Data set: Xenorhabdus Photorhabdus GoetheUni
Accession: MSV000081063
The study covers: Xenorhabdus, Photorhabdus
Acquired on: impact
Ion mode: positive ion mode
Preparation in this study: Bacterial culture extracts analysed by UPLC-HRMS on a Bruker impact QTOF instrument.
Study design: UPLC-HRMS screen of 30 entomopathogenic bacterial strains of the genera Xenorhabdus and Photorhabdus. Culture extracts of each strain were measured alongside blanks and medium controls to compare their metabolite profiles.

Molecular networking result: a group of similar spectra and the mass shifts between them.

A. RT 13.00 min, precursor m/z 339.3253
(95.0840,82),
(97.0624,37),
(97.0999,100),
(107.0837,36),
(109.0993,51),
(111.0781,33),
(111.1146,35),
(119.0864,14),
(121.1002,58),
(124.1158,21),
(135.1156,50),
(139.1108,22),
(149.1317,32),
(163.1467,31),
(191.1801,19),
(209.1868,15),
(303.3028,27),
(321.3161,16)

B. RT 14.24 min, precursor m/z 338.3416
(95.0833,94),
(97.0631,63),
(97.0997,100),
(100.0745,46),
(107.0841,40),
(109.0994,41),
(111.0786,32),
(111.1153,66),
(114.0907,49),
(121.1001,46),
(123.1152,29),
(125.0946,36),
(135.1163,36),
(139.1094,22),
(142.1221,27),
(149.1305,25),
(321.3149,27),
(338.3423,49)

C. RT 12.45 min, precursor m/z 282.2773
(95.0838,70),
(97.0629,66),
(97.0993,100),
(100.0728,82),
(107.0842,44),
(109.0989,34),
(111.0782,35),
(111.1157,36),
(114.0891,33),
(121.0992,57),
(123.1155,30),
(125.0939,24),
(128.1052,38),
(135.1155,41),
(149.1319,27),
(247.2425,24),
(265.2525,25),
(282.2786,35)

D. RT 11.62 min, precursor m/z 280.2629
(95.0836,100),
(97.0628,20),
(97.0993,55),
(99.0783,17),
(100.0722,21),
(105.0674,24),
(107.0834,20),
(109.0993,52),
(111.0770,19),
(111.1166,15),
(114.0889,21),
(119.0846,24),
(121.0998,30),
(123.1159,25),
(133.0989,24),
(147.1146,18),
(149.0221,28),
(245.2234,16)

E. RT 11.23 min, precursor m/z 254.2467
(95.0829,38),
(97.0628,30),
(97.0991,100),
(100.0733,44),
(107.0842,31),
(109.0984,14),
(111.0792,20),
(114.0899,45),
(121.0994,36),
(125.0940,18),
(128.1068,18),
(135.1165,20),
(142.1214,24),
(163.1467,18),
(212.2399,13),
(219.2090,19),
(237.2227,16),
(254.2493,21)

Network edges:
C to B: +56.0642, +C4H8
E to B: +84.0949, +C6H12
B to A: +0.9838, +O -HN
D to B: +58.0786, +C4H10

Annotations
B: C22H43NO, [M+H]+: FA 22:1 amide or an isomer (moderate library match). Double-bond position and branching are not determined.
C: Ion formula C18H36NO+; adduct and structure open.
E: Ion formula C16H32NO+; adduct and structure open.
A: Tentative composition C22H43O2+.
D: Tentative composition C18H34NO+.
